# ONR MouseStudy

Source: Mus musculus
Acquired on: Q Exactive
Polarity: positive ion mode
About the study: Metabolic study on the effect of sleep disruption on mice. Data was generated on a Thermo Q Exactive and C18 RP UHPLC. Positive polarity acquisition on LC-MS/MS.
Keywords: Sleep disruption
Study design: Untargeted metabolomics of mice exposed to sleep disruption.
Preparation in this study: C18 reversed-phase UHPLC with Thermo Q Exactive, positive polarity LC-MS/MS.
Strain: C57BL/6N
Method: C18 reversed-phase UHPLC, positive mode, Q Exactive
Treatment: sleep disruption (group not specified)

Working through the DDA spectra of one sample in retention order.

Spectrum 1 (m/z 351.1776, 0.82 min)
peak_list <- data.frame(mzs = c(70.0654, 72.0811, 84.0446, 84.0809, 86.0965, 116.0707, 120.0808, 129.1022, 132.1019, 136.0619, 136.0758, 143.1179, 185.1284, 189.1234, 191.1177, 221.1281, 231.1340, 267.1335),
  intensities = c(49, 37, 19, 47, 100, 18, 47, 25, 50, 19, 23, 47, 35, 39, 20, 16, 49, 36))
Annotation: C14H27N2O8+; most likely C14H26N2O8 as [M+H]+. No structure assigned. (p = 0.95).
Peaks:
- m/z 70.0654 C4H8N+
- m/z 72.0811 C4H10N+
- m/z 84.0446 C4H6NO+
- m/z 84.0809 C5H10N+
- m/z 86.0965 C5H12N+
- m/z 116.0707 C5H10NO2+
- m/z 120.0808 C8H10N+
- m/z 129.1022 C6H13N2O+
- m/z 132.1019 C6H14NO2+
- m/z 136.0758 C8H10NO+
- m/z 143.1179 C7H15N2O+
- m/z 185.1284 C9H17N2O2+ loss of C5H10O6
- m/z 189.1234 C8H17N2O3+ loss of C6H10O5
- m/z 191.1177 C11H15N2O+ loss of C3H12O7
- m/z 221.1281 C12H17N2O2+ loss of C2H10O6
- m/z 231.1340 C10H19N2O4+ loss of C4H8O4
- m/z 267.1335 C13H19N2O4+ loss of CH8O4

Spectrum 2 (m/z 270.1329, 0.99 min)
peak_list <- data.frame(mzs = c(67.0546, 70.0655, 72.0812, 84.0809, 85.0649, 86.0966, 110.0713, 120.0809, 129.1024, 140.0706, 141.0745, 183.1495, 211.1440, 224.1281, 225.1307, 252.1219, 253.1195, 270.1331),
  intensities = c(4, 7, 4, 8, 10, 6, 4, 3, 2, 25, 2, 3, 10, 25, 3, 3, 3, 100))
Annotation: Best formula C13H19NO5 as [M+H]+; not identified further.
Peaks:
- m/z 67.0546 C5H7+
- m/z 70.0655 C4H8N+
- m/z 72.0812 C4H10N+ loss of C9H10O5
- m/z 84.0809 C5H10N+ loss of C8H10O5
- m/z 85.0649 C5H9O+ loss of C8H11NO4
- m/z 86.0966 C5H12N+ loss of C8H8O5
- m/z 120.0809 C8H10N+ loss of C5H10O5
- m/z 140.0706 C7H10NO2+ loss of C6H10O3
- m/z 224.1281 C12H18NO3+ loss of CH2O2
- m/z 252.1219 C13H18NO4+ loss of H2O
- m/z 270.1331 C13H20NO5+ (precursor)

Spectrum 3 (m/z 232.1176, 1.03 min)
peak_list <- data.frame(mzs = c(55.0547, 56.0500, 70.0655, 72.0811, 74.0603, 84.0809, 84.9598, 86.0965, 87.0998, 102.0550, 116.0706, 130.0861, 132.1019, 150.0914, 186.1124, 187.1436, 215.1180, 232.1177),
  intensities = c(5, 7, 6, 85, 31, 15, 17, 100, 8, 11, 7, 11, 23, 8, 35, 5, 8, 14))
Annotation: C10H18NO5+; most likely C10H17NO5 as [M+H]+. No structure assigned. Likely class: Carboxylic acids and derivatives. (p = 0.96).
Peaks:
- m/z 55.0547 C4H7+ loss of C6H11NO5
- m/z 56.0500 C3H6N+ loss of C7H12O5
- m/z 70.0655 C4H8N+ loss of C6H10O5
- m/z 72.0811 C4H10N+ loss of C6H8O5
- m/z 74.0603 C3H8NO+ loss of C7H10O4
- m/z 84.0809 C5H10N+ loss of C5H8O5
- m/z 86.0965 C5H12N+ loss of C5H6O5
- m/z 102.0550 C4H8NO2+ loss of C6H10O3
- m/z 116.0706 C5H10NO2+ loss of C5H8O3
- m/z 130.0861 C6H12NO2+ loss of C4H6O3
- m/z 132.1019 C6H14NO2+ loss of C4H4O3
- m/z 150.0914 C9H12NO+ loss of CH6O4
- m/z 186.1124 C9H16NO3+ loss of CH2O2
- m/z 232.1177 C10H18NO5+ (precursor)

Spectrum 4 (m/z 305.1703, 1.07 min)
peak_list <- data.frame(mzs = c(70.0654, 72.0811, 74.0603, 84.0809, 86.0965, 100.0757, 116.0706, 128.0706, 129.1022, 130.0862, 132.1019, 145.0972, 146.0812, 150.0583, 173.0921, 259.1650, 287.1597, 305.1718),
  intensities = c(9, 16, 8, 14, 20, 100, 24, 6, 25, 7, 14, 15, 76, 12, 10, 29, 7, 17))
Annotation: C13H25N2O6+; most likely C13H24N2O6 as [M+H]+. No structure assigned. Likely class: Carboxylic acids and derivatives. (p = 0.97).
Peaks:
- m/z 70.0654 C4H8N+
- m/z 72.0811 C4H10N+
- m/z 74.0603 C3H8NO+
- m/z 84.0809 C5H10N+
- m/z 86.0965 C5H12N+
- m/z 100.0757 C5H10NO+
- m/z 116.0706 C5H10NO2+ loss of C8H15NO4
- m/z 128.0706 C6H10NO2+ loss of C7H15NO4
- m/z 129.1022 C6H13N2O+ loss of C7H12O5
- m/z 130.0862 C6H12NO2+ loss of C7H13NO4
- m/z 132.1019 C6H14NO2+ loss of C7H11NO4
- m/z 145.0972 C6H13N2O2+ loss of C7H12O4
- m/z 146.0812 C6H12NO3+ loss of C7H13NO3
- m/z 173.0921 C7H13N2O3+ loss of C6H12O3
- m/z 259.1650 C12H23N2O4+ loss of CH2O2
- m/z 287.1597 C13H23N2O5+ loss of H2O
- m/z 305.1718 C13H25N2O6+ (precursor)
Ranked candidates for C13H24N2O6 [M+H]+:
- CCC(C)C(NC(=O)C(NC(C)C(=O)O)C(C)O)C(=O)O (in silico), p=0.05
- CCC(C)C(NC(=O)C(C)NC(C(=O)O)C(C)O)C(=O)O (in silico), p=0.05
- none of these, p=0.90

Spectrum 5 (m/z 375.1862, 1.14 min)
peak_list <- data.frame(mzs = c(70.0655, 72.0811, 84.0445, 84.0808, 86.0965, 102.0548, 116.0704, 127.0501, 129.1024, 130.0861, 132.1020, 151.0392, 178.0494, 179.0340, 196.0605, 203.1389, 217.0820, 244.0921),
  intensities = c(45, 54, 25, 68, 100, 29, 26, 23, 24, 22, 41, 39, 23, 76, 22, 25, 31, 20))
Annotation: C15H27N4O7+; most likely C15H26N4O7 as [M+H]+. No structure assigned. (p = 0.93).
Peaks:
- m/z 70.0655 C4H8N+
- m/z 72.0811 C4H10N+
- m/z 84.0445 C4H6NO+
- m/z 84.0808 C5H10N+
- m/z 86.0965 C5H12N+
- m/z 102.0548 C4H8NO2+
- m/z 116.0704 C5H10NO2+
- m/z 127.0501 C5H7N2O2+
- m/z 129.1024 C6H13N2O+
- m/z 130.0861 C6H12NO2+
- m/z 132.1020 C6H14NO2+
- m/z 151.0392 C8H7O3+
- m/z 178.0494 C9H8NO3+ loss of C6H19N3O4
- m/z 179.0340 C9H7O4+ loss of C6H20N4O3
- m/z 196.0605 C9H10NO4+ loss of C6H17N3O3
- m/z 203.1389 C9H19N2O3+ loss of C6H8N2O4
- m/z 217.0820 C8H13N2O5+ loss of C7H14N2O2
- m/z 244.0921 C9H14N3O5+ loss of C6H13NO2

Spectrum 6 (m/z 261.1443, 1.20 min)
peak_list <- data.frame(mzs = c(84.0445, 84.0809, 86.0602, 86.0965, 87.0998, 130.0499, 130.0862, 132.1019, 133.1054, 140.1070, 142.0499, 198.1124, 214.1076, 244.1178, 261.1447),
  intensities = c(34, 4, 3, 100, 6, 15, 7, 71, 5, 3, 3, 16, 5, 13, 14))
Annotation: Neutral formula C11H20N2O5 ([M+H]+); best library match gamma-Glutamylleucine, SMILES CC(C)CC(NC(=O)CCC(N)C(=O)O)C(=O)O. A positional isomer or stereoisomer could give the same spectrum. Compound class: Carboxylic acids and derivatives.
Peaks:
- m/z 84.0445 C4H6NO+ loss of C7H15NO4
- m/z 86.0602 C4H8NO+ loss of C7H13NO4
- m/z 86.0965 C5H12N+ loss of C6H9NO5
- m/z 130.0499 C5H8NO3+ loss of C6H13NO2
- m/z 132.1019 C6H14NO2+ loss of C5H7NO3
- m/z 142.0499 C6H8NO3+ loss of C5H13NO2
- m/z 198.1124 C10H16NO3+ loss of CH5NO2
- m/z 244.1178 C11H18NO5+ loss of NH3
- m/z 261.1447 C11H21N2O5+ (precursor)

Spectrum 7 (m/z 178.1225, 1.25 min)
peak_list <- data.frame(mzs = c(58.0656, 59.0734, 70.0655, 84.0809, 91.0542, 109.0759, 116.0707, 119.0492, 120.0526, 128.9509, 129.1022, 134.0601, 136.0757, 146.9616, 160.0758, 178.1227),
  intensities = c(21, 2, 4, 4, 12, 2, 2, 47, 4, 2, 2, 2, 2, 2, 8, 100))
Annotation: Ion formula C11H16NO+; adduct and structure open. (p = 1.00).
Peaks:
- m/z 58.0656 C3H8N+ loss of C8H8O
- m/z 70.0655 C4H8N+ loss of C7H8O
- m/z 84.0809 C5H10N+ loss of C6H6O
- m/z 91.0542 C7H7+ loss of C4H9NO
- m/z 119.0492 C8H7O+ loss of C3H9N
- m/z 134.0601 C8H8NO+ loss of C3H8
- m/z 136.0757 C8H10NO+ loss of C3H6
- m/z 178.1227 C11H16NO+ (precursor)
Ranked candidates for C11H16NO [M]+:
- (3-formylphenyl)methyl-trimethylazanium, C[N+](C)(C)Cc1cccc(C=O)c1, p=0.34
- (2-formylphenyl)methyl-trimethylazanium, C[N+](C)(C)Cc1ccccc1C=O, p=0.27
- trimethyl(phenacyl)azanium, C[N+](C)(C)CC(=O)c1ccccc1, p=0.16
- (4-formylphenyl)methyl-trimethylazanium, C[N+](C)(C)Cc1ccc(C=O)cc1, p=0.04
- none of these, p=0.19

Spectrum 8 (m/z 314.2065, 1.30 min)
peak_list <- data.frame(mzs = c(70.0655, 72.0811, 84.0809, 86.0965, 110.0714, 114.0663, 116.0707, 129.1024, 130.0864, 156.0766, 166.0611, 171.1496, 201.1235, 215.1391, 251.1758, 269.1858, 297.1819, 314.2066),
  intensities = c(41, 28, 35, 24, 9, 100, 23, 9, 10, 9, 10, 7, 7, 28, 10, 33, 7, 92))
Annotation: C15H28N3O4+; most likely C15H27N3O4 as [M+H]+. No structure assigned. (p = 0.75).
Peaks:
- m/z 70.0655 C4H8N+
- m/z 72.0811 C4H10N+
- m/z 84.0809 C5H10N+
- m/z 86.0965 C5H12N+
- m/z 110.0714 C5H8N3+
- m/z 114.0663 C4H8N3O+
- m/z 129.1024 C6H13N2O+ loss of C9H15NO3
- m/z 130.0864 C6H12NO2+ loss of C9H16N2O2
- m/z 156.0766 C6H10N3O2+ loss of C9H18O2
- m/z 166.0611 C7H8N3O2+ loss of C8H20O2
- m/z 171.1496 C9H19N2O+ loss of C6H9NO3
- m/z 201.1235 C9H17N2O3+ loss of C6H11NO
- m/z 215.1391 C10H19N2O3+ loss of C5H9NO
- m/z 251.1758 C14H23N2O2+ loss of CH5NO2
- m/z 269.1858 C14H25N2O3+ loss of CH3NO
- m/z 297.1819 C15H25N2O4+ loss of NH3
- m/z 314.2066 C15H28N3O4+ (precursor)

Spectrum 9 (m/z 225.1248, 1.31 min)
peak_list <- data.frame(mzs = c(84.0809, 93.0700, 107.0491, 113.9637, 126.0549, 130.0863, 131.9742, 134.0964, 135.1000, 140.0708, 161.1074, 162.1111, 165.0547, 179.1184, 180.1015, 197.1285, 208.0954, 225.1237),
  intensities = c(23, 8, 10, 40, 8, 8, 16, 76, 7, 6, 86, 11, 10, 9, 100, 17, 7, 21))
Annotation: Ion formula C11H17N2O3+; adduct and structure open. (p = 0.98).
Peaks:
- m/z 84.0809 C5H10N+ loss of C6H7NO3
- m/z 93.0700 C7H9+ loss of C4H8N2O3
- m/z 107.0491 C7H7O+ loss of C4H10N2O2
- m/z 126.0549 C6H8NO2+ loss of C5H9NO
- m/z 130.0863 C6H12NO2+ loss of C5H5NO
- m/z 134.0964 C9H12N+ loss of C2H5NO3
- m/z 140.0708 C7H10NO2+ loss of C4H7NO
- m/z 161.1074 C10H13N2+ loss of CH2O2 + H2O
- m/z 165.0547 C9H9O3+ loss of C2H8N2
- m/z 179.1184 C10H15N2O+ loss of CH2O2
- m/z 180.1015 C10H14NO2+ loss of CH3NO
- m/z 197.1285 C10H17N2O2+ loss of CO
- m/z 208.0954 C11H14NO3+ loss of NH3
- m/z 225.1237 C11H17N2O3+ (precursor)

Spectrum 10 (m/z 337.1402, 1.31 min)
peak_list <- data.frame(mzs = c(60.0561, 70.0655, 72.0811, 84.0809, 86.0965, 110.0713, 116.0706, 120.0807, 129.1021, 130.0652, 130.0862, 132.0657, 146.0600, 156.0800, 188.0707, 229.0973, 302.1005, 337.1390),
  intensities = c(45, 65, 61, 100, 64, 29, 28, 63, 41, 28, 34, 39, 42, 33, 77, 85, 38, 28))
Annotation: C16H21N2O6+; most likely C16H20N2O6 as [M+H]+. No structure assigned. Likely class: Carboxylic acids and derivatives. (p = 0.91).
Peaks:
- m/z 70.0655 C4H8N+
- m/z 72.0811 C4H10N+
- m/z 84.0809 C5H10N+
- m/z 86.0965 C5H12N+
- m/z 116.0706 C5H10NO2+
- m/z 120.0807 C8H10N+
- m/z 129.1021 C6H13N2O+
- m/z 130.0652 C9H8N+
- m/z 130.0862 C6H12NO2+
- m/z 132.0657 C5H10NO3+
- m/z 146.0600 C9H8NO+ loss of C7H13NO5
- m/z 156.0800 C11H10N+ loss of C5H11NO6
- m/z 188.0707 C11H10NO2+ loss of C5H11NO4
- m/z 229.0973 C13H13N2O2+ loss of C3H8O4
- m/z 302.1005 C16H16NO5+ loss of H2O + NH3
- m/z 337.1390 C16H21N2O6+ (precursor)

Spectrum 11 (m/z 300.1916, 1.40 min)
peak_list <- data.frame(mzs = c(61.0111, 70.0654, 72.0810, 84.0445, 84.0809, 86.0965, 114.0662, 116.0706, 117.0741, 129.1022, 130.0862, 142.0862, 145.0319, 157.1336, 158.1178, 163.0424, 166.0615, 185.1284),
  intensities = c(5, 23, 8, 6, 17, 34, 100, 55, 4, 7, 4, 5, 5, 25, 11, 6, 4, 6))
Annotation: C14H26N3O4+; most likely C14H25N3O4 as [M+H]+. No structure assigned. Likely class: Carboxylic acids and derivatives. (p = 0.98).
Peaks:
- m/z 70.0654 C4H8N+
- m/z 72.0810 C4H10N+
- m/z 84.0445 C4H6NO+
- m/z 84.0809 C5H10N+
- m/z 86.0965 C5H12N+
- m/z 114.0662 C4H8N3O+ loss of C10H18O3
- m/z 116.0706 C5H10NO2+ loss of C9H16N2O2
- m/z 129.1022 C6H13N2O+ loss of C8H13NO3
- m/z 142.0862 C7H12NO2+ loss of C7H14N2O2
- m/z 157.1336 C8H17N2O+ loss of C6H9NO3
- m/z 158.1178 C8H16NO2+ loss of C6H10N2O2
- m/z 185.1284 C9H17N2O2+ loss of C5H9NO2
Ranked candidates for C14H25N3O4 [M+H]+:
- Ala-Ile-Pro, CCC(C)C(NC(=O)C(C)N)C(=O)N1CCCC1C(=O)O, p=0.34
- Ala-Leu-Pro, CC(C)CC(NC(=O)C(C)N)C(=O)N1CCCC1C(=O)O, p=0.09
- Leu-Ala-Pro, CC(C)CC(N)C(=O)NC(C)C(=O)N1CCCC1C(=O)O, p=0.04
- none of these, p=0.53

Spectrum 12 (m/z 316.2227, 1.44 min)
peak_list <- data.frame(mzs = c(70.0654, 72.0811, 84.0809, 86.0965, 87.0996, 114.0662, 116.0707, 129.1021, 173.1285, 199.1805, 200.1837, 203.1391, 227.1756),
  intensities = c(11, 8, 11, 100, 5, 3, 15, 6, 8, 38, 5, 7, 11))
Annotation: C15H30N3O4+; most likely C15H29N3O4 as [M+H]+. No structure assigned. (p = 0.98).
Peaks:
- m/z 70.0654 C4H8N+
- m/z 72.0811 C4H10N+
- m/z 84.0809 C5H10N+
- m/z 86.0965 C5H12N+
- m/z 116.0707 C5H10NO2+
- m/z 129.1021 C6H13N2O+ loss of C9H17NO3
- m/z 173.1285 C8H17N2O2+ loss of C7H13NO2
- m/z 199.1805 C11H23N2O+ loss of C4H7NO3
- m/z 203.1391 C9H19N2O3+ loss of C6H11NO
- m/z 227.1756 C12H23N2O2+ loss of C3H7NO2

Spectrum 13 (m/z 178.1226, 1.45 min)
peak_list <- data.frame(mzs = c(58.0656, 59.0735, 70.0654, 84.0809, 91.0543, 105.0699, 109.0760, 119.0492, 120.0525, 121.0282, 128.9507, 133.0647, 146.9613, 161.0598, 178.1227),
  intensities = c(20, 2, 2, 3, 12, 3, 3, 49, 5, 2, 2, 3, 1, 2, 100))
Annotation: Ion formula C11H16NO+; adduct and structure open. (p = 1.00).
Peaks:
- m/z 58.0656 C3H8N+ loss of C8H8O
- m/z 84.0809 C5H10N+ loss of C6H6O
- m/z 91.0543 C7H7+ loss of C4H9NO
- m/z 105.0699 C8H9+ loss of C3H7NO
- m/z 119.0492 C8H7O+ loss of C3H9N
- m/z 133.0647 C9H9O+ loss of C2H7N
- m/z 178.1227 C11H16NO+ (precursor)
Ranked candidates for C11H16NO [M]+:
- (2-formylphenyl)methyl-trimethylazanium, C[N+](C)(C)Cc1ccccc1C=O, p=0.38
- (3-formylphenyl)methyl-trimethylazanium, C[N+](C)(C)Cc1cccc(C=O)c1, p=0.18
- trimethyl(phenacyl)azanium, C[N+](C)(C)CC(=O)c1ccccc1, p=0.08
- (4-formylphenyl)methyl-trimethylazanium, C[N+](C)(C)Cc1ccc(C=O)cc1, p=0.05
- none of these, p=0.31

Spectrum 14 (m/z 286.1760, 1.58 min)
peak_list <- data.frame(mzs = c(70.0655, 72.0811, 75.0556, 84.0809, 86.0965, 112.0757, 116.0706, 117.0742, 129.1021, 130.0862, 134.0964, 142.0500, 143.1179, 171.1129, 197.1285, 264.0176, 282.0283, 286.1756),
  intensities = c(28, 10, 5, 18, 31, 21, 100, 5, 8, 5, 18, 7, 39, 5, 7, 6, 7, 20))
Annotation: C13H24N3O4+; most likely C13H23N3O4 as [M+H]+. No structure assigned. Likely class: Carboxylic acids and derivatives. (p = 0.97).
Peaks:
- m/z 70.0655 C4H8N+
- m/z 72.0811 C4H10N+
- m/z 75.0556 C2H7N2O+
- m/z 84.0809 C5H10N+
- m/z 86.0965 C5H12N+
- m/z 112.0757 C6H10NO+ loss of C7H14N2O3
- m/z 116.0706 C5H10NO2+ loss of C8H14N2O2
- m/z 129.1021 C6H13N2O+ loss of C7H11NO3
- m/z 130.0862 C6H12NO2+ loss of C7H12N2O2
- m/z 134.0964 C9H12N+ loss of C4H12N2O4
- m/z 142.0500 C6H8NO3+ loss of C7H16N2O
- m/z 143.1179 C7H15N2O+ loss of C6H9NO3
- m/z 171.1129 C8H15N2O2+ loss of C5H9NO2
- m/z 197.1285 C10H17N2O2+ loss of C3H7NO2
- m/z 286.1756 C13H24N3O4+ (precursor)
Ranked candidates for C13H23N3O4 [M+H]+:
- Gly-Ile-Pro, CCC(C)C(NC(=O)CN)C(=O)N1CCCC1C(=O)O, p=0.19
- CC(C)CC(N)C(=O)NCC(=O)N1CCCC1C(=O)O, p=0.04
- Gly-Leu-Pro, CC(C)CC(NC(=O)CN)C(=O)N1CCCC1C(=O)O, p=0.04
- none of these, p=0.73

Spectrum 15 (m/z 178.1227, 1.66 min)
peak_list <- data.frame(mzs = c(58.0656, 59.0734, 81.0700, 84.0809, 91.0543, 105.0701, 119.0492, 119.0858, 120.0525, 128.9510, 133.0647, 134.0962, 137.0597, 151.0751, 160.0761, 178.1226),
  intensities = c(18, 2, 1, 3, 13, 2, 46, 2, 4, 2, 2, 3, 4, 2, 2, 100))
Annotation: Ion formula C11H16NO+; adduct and structure open. (p = 1.00).
Peaks:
- m/z 58.0656 C3H8N+ loss of C8H8O
- m/z 84.0809 C5H10N+ loss of C6H6O
- m/z 91.0543 C7H7+ loss of C4H9NO
- m/z 105.0701 C8H9+ loss of C3H7NO
- m/z 119.0492 C8H7O+ loss of C3H9N
- m/z 119.0858 C9H11+ loss of C2H5NO
- m/z 134.0962 C9H12N+ loss of C2H4O
- m/z 178.1226 C11H16NO+ (precursor)
Ranked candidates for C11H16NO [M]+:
- (3-formylphenyl)methyl-trimethylazanium, C[N+](C)(C)Cc1cccc(C=O)c1, p=0.34
- (2-formylphenyl)methyl-trimethylazanium, C[N+](C)(C)Cc1ccccc1C=O, p=0.27
- trimethyl(phenacyl)azanium, C[N+](C)(C)CC(=O)c1ccccc1, p=0.16
- (4-formylphenyl)methyl-trimethylazanium, C[N+](C)(C)Cc1ccc(C=O)cc1, p=0.04
- none of these, p=0.19

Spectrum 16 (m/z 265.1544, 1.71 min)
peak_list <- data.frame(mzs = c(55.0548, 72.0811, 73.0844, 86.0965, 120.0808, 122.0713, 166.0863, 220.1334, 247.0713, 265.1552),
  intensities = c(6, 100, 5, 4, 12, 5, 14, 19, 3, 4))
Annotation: Formula C14H20N2O3, ion [M+H]+. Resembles Valylphenylalanine (CC(C)C(N)C(=O)NC(Cc1ccccc1)C(=O)O) but not peak for peak; possibly an isomer. Belongs to Carboxylic acids and derivatives.
Peaks:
- m/z 55.0548 C4H7+
- m/z 72.0811 C4H10N+ loss of C10H11NO3
- m/z 86.0965 C5H12N+ loss of C9H9NO3
- m/z 120.0808 C8H10N+ loss of C6H11NO3
- m/z 166.0863 C9H12NO2+ loss of C5H9NO
- m/z 265.1552 C14H21N2O3+ (precursor)

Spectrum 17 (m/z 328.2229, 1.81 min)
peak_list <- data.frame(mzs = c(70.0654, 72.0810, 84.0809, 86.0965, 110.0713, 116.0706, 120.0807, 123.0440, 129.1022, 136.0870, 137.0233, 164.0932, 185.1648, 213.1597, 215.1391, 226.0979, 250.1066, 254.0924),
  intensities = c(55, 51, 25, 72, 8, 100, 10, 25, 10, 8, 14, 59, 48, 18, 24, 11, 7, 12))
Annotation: C16H30N3O4+; most likely C16H29N3O4 as [M+H]+. No structure assigned. (p = 0.98).
Peaks:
- m/z 70.0654 C4H8N+
- m/z 72.0810 C4H10N+
- m/z 84.0809 C5H10N+
- m/z 86.0965 C5H12N+
- m/z 110.0713 C5H8N3+
- m/z 116.0706 C5H10NO2+
- m/z 120.0807 C8H10N+
- m/z 123.0440 C7H7O2+
- m/z 129.1022 C6H13N2O+ loss of C10H17NO3
- m/z 136.0870 C7H10N3+ loss of C9H20O4
- m/z 137.0233 C7H5O3+ loss of C9H25N3O
- m/z 185.1648 C10H21N2O+ loss of C6H9NO3
- m/z 213.1597 C11H21N2O2+ loss of C5H9NO2
- m/z 215.1391 C10H19N2O3+ loss of C6H11NO

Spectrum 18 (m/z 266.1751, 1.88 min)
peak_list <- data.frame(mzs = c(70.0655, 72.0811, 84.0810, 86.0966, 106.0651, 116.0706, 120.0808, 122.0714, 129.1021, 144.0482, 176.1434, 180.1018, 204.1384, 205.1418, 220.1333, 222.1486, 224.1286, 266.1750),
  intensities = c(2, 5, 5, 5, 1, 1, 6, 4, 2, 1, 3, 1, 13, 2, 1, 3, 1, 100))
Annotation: Ion formula C15H24NO3+; adduct and structure open. (p = 0.99).
Peaks:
- m/z 70.0655 C4H8N+ loss of C11H16O3
- m/z 72.0811 C4H10N+ loss of C11H14O3
- m/z 84.0810 C5H10N+ loss of C10H14O3
- m/z 86.0966 C5H12N+ loss of C10H12O3
- m/z 106.0651 C7H8N+ loss of C8H16O3
- m/z 116.0706 C5H10NO2+ loss of C10H14O
- m/z 120.0808 C8H10N+ loss of C7H14O3
- m/z 176.1434 C12H18N+ loss of C3H6O3
- m/z 180.1018 C10H14NO2+ loss of C5H10O
- m/z 204.1384 C13H18NO+ loss of C2H6O2
- m/z 220.1333 C13H18NO2+ loss of C2H6O
- m/z 222.1486 C13H20NO2+ loss of C2H4O
- m/z 224.1286 C12H18NO3+ loss of C3H6
- m/z 266.1750 C15H24NO3+ (precursor)

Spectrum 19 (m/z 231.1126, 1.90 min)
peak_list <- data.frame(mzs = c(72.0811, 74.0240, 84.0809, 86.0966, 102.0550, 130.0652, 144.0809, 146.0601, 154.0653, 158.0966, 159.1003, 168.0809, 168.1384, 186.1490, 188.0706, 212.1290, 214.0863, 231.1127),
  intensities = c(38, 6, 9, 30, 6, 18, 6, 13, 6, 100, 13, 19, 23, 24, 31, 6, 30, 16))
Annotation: Formula C13H14N2O2, ion [M+H]+. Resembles Tetrahydroharman-3-carboxylic acid (CC1NC(C(=O)O)Cc2c1[nH]c1ccccc21) but not peak for peak; possibly an isomer. Belongs to Alkaloids and derivatives > Harmala alkaloids.
Peaks:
- m/z 74.0240 C2H4NO2+ loss of C11H11N
- m/z 102.0550 C4H8NO2+ loss of C9H7N
- m/z 130.0652 C9H8N+ loss of C4H7NO2
- m/z 144.0809 C10H10N+ loss of C3H5NO2
- m/z 146.0601 C9H8NO+ loss of C4H7NO
- m/z 154.0653 C11H8N+ loss of C2H7NO2
- m/z 158.0966 C11H12N+ loss of C2H3NO2
- m/z 168.0809 C12H10N+ loss of CH5NO2
- m/z 188.0706 C11H10NO2+ loss of C2H5N
- m/z 214.0863 C13H12NO2+ loss of NH3
- m/z 231.1127 C13H15N2O2+ (precursor)

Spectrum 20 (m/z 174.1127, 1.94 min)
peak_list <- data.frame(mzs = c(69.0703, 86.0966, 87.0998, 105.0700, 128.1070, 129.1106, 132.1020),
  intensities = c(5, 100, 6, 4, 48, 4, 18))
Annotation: [M+H]+ of N-acetyl-l-leucine (C8H15NO3); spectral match. CC(C)CC(NC(C)=O)C(=O)O Alternative with the same formula: N-Acetyl-D-allo-isoleucine (CCC(C)C(NC(C)=O)C(=O)O).
Peaks:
- m/z 86.0966 C5H12N+ loss of C3H4O3
- m/z 128.1070 C7H14NO+ loss of CH2O2
- m/z 132.1020 C6H14NO2+ loss of C2H2O

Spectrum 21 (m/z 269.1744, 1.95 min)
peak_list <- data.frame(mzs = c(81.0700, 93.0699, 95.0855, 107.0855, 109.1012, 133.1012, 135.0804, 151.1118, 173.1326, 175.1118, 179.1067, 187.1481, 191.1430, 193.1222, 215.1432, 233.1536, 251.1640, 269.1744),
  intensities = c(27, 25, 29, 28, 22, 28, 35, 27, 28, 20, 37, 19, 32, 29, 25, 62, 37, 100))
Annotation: Ion formula C15H25O4+; adduct and structure open. (p = 1.00).
Peaks:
- m/z 81.0700 C6H9+ loss of C9H16O4
- m/z 93.0699 C7H9+ loss of C8H16O4
- m/z 95.0855 C7H11+ loss of C8H14O4
- m/z 107.0855 C8H11+ loss of C7H14O4
- m/z 109.1012 C8H13+ loss of C7H12O4
- m/z 135.0804 C9H11O+ loss of C6H14O3
- m/z 151.1118 C10H15O+ loss of C5H10O3
- m/z 173.1326 C13H17+ loss of C2H8O4
- m/z 175.1118 C12H15O+ loss of C3H10O3
- m/z 179.1067 C11H15O2+ loss of C4H10O2
- m/z 187.1481 C14H19+ loss of CH6O4
- m/z 191.1430 C13H19O+ loss of C2H6O3
- m/z 193.1222 C12H17O2+ loss of C3H8O2
- m/z 215.1432 C15H19O+ loss of 3 H2O
- m/z 233.1536 C15H21O2+ loss of 2 H2O
- m/z 251.1640 C15H23O3+ loss of H2O
- m/z 269.1744 C15H25O4+ (precursor)

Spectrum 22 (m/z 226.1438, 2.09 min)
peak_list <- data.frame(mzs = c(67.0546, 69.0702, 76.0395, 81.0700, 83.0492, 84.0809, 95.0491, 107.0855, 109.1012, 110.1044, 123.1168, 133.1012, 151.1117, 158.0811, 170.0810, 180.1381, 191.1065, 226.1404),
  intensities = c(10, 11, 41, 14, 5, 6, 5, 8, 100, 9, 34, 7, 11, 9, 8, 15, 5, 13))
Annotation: Ion formula C12H20NO3+; adduct and structure open. Likely class: Carboxylic acids and derivatives. (p = 1.00).
Peaks:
- m/z 67.0546 C5H7+ loss of C7H13NO3
- m/z 69.0702 C5H9+ loss of C7H11NO3
- m/z 76.0395 C2H6NO2+ loss of C10H14O
- m/z 81.0700 C6H9+ loss of C6H11NO3
- m/z 83.0492 C5H7O+ loss of C7H13NO2
- m/z 84.0809 C5H10N+ loss of C7H10O3
- m/z 95.0491 C6H7O+ loss of C6H13NO2
- m/z 107.0855 C8H11+ loss of C4H9NO3
- m/z 109.1012 C8H13+ loss of C4H7NO3
- m/z 123.1168 C9H15+ loss of C3H5NO3
- m/z 151.1117 C10H15O+ loss of C2H5NO2
- m/z 158.0811 C7H12NO3+ loss of C5H8
- m/z 170.0810 C8H12NO3+ loss of C4H8
- m/z 180.1381 C11H18NO+ loss of CH2O2
- m/z 191.1065 C12H15O2+ loss of H2O + NH3

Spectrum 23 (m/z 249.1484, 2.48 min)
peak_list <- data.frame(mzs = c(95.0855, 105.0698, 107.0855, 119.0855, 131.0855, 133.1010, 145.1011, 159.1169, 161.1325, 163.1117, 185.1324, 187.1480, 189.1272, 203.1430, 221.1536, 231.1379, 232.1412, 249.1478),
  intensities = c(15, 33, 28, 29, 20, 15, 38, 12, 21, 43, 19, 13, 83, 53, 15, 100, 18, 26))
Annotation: Ion formula C15H21O3+; adduct and structure open. (p = 1.00).
Peaks:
- m/z 95.0855 C7H11+ loss of C8H10O3
- m/z 105.0698 C8H9+ loss of C7H12O3
- m/z 107.0855 C8H11+ loss of C7H10O3
- m/z 119.0855 C9H11+ loss of C6H10O3
- m/z 131.0855 C10H11+ loss of C5H10O3
- m/z 145.1011 C11H13+ loss of C4H8O3
- m/z 159.1169 C12H15+ loss of C3H6O3
- m/z 161.1325 C12H17+ loss of C3H4O3
- m/z 163.1117 C11H15O+ loss of C4H6O2
- m/z 185.1324 C14H17+ loss of CH2O2 + H2O
- m/z 187.1480 C14H19+ loss of CH2O3
- m/z 189.1272 C13H17O+ loss of C2H4O2
- m/z 203.1430 C14H19O+ loss of CH2O2
- m/z 221.1536 C14H21O2+ loss of CO
- m/z 231.1379 C15H19O2+ loss of H2O
- m/z 249.1478 C15H21O3+ (precursor)

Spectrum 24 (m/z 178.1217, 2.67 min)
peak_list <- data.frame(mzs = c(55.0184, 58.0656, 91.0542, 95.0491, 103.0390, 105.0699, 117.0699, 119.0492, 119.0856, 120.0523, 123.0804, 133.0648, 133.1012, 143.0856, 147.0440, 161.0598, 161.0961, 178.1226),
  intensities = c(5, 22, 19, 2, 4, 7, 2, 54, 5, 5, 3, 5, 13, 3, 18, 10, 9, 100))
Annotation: Ion formula C11H16NO+; adduct and structure open. (p = 1.00).
Peaks:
- m/z 55.0184 C3H3O+ loss of C8H13N
- m/z 58.0656 C3H8N+ loss of C8H8O
- m/z 91.0542 C7H7+ loss of C4H9NO
- m/z 95.0491 C6H7O+ loss of C5H9N
- m/z 105.0699 C8H9+ loss of C3H7NO
- m/z 117.0699 C9H9+ loss of C2H7NO
- m/z 119.0492 C8H7O+ loss of C3H9N
- m/z 119.0856 C9H11+ loss of C2H5NO
- m/z 123.0804 C8H11O+ loss of C3H5N
- m/z 133.0648 C9H9O+ loss of C2H7N
- m/z 143.0856 C11H11+ loss of H2O + NH3
- m/z 161.0961 C11H13O+ loss of NH3
- m/z 178.1226 C11H16NO+ (precursor)
Ranked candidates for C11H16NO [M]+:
- (2-formylphenyl)methyl-trimethylazanium, C[N+](C)(C)Cc1ccccc1C=O, p=0.16
- trimethyl(phenacyl)azanium, C[N+](C)(C)CC(=O)c1ccccc1, p=0.09
- (3-formylphenyl)methyl-trimethylazanium, C[N+](C)(C)Cc1cccc(C=O)c1, p=0.06
- none of these, p=0.69

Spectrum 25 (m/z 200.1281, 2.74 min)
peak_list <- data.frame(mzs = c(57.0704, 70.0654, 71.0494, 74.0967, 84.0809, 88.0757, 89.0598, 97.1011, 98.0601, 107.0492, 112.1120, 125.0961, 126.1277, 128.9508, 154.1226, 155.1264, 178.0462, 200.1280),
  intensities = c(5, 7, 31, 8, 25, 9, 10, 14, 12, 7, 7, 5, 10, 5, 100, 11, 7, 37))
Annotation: Ion formula C10H18NO3+; adduct and structure open. (p = 1.00).
Peaks:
- m/z 57.0704 C4H9+ loss of C6H9NO3
- m/z 70.0654 C4H8N+ loss of C6H10O3
- m/z 71.0494 C4H7O+ loss of C6H11NO2
- m/z 74.0967 C4H12N+ loss of C6H6O3
- m/z 84.0809 C5H10N+ loss of C5H8O3
- m/z 88.0757 C4H10NO+ loss of C6H8O2
- m/z 89.0598 C4H9O2+ loss of C6H9NO
- m/z 97.1011 C7H13+ loss of C3H5NO3
- m/z 98.0601 C5H8NO+ loss of C5H10O2
- m/z 107.0492 C7H7O+ loss of C3H11NO2
- m/z 112.1120 C7H14N+ loss of C3H4O3
- m/z 125.0961 C8H13O+ loss of C2H5NO2
- m/z 126.1277 C8H16N+ loss of C2H2O3
- m/z 154.1226 C9H16NO+ loss of CH2O2
- m/z 200.1280 C10H18NO3+ (precursor)
Ranked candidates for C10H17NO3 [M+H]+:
- CC(C)CC1=NC(C)(C(C)O)OC1=O, p=0.15
- none of these, p=0.85

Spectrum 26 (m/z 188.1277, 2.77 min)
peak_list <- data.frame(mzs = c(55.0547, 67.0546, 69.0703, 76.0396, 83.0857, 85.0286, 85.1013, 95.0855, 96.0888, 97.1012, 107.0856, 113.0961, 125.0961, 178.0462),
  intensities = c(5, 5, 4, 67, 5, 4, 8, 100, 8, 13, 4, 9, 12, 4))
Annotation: C9H18NO3+; most likely C9H17NO3 as [M+H]+. No structure assigned. Likely class: Carboxylic acids and derivatives. (p = 0.97).
Peaks:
- m/z 55.0547 C4H7+ loss of C5H11NO3
- m/z 67.0546 C5H7+ loss of C4H11NO3
- m/z 69.0703 C5H9+ loss of C4H9NO3
- m/z 76.0396 C2H6NO2+ loss of C7H12O
- m/z 83.0857 C6H11+ loss of C3H7NO3
- m/z 85.1013 C6H13+ loss of C3H5NO3
- m/z 95.0855 C7H11+ loss of C2H7NO3
- m/z 97.1012 C7H13+ loss of C2H5NO3
- m/z 113.0961 C7H13O+ loss of C2H5NO2
- m/z 125.0961 C8H13O+ loss of CH5NO2
Ranked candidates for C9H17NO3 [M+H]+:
- N-Heptanoylglycine, CCCCCCC(=O)NCC(=O)O, p=0.46
- 4-methylhexanoylglycine, CCC(C)CCC(=O)NCC(=O)O, p=0.14
- CC(C)CCCC(=O)NCC(=O)O (in silico), p=0.04
- none of these, p=0.36

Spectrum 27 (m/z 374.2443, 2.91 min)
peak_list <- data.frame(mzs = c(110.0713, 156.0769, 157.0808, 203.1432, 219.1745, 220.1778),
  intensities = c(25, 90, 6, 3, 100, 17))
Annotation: C21H32N3O3+; most likely C21H31N3O3 as [M+H]+. No structure assigned. Likely class: Carboxylic acids and derivatives. (p = 0.98).
Peaks:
- m/z 110.0713 C5H8N3+
- m/z 156.0769 C6H10N3O2+
- m/z 219.1745 C15H23O+ loss of C6H9N3O2
Ranked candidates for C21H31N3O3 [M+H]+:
- CC(C)(C)c1cc(CNC(Cc2cnc[nH]2)C(=O)O)cc(C(C)(C)C)c1O (in silico), p=0.20
- none of these, p=0.80

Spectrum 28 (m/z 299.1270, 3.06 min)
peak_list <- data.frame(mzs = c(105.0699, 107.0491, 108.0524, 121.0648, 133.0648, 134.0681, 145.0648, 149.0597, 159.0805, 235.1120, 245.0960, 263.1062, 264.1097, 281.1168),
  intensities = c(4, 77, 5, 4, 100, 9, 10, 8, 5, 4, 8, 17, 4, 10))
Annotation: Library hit: Enterolactone; C18H18O4; [M+H]+; O=C1OCC(Cc2cccc(O)c2)C1Cc1cccc(O)c1. Isomers are not excluded. Class: Lignans, neolignans and related compounds / Furanoid lignans.
Peaks:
- m/z 105.0699 C8H9+ loss of C10H10O4
- m/z 107.0491 C7H7O+ (*Cc1cccc(O)c1)
- m/z 121.0648 C8H9O+ loss of C10H10O3
- m/z 133.0648 C9H9O+ loss of C9H10O3
- m/z 145.0648 C10H9O+ loss of C8H10O3
- m/z 149.0597 C9H9O2+ loss of C9H10O2
- m/z 159.0805 C11H11O+ loss of C7H8O3
- m/z 235.1120 C17H15O+ loss of CH2O2 + H2O
- m/z 245.0960 C18H13O+ loss of 3 H2O
- m/z 263.1062 C18H15O2+ loss of 2 H2O
- m/z 281.1168 C18H17O3+ loss of H2O

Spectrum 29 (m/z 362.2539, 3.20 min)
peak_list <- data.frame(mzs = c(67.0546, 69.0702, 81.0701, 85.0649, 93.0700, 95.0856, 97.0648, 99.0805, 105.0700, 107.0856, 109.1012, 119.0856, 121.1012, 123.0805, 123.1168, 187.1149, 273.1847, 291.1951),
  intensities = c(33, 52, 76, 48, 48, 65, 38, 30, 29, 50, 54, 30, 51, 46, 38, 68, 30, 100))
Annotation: Ion formula C18H36NO6+; adduct and structure open. (p = 1.00).
Peaks:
- m/z 67.0546 C5H7+
- m/z 69.0702 C5H9+
- m/z 81.0701 C6H9+
- m/z 85.0649 C5H9O+
- m/z 93.0700 C7H9+
- m/z 95.0856 C7H11+
- m/z 97.0648 C6H9O+
- m/z 99.0805 C6H11O+
- m/z 105.0700 C8H9+
- m/z 107.0856 C8H11+
- m/z 109.1012 C8H13+
- m/z 119.0856 C9H11+
- m/z 123.0805 C8H11O+
- m/z 123.1168 C9H15+
- m/z 273.1847 C18H25O2+ loss of H11NO4
- m/z 291.1951 C18H27O3+ loss of H9NO3
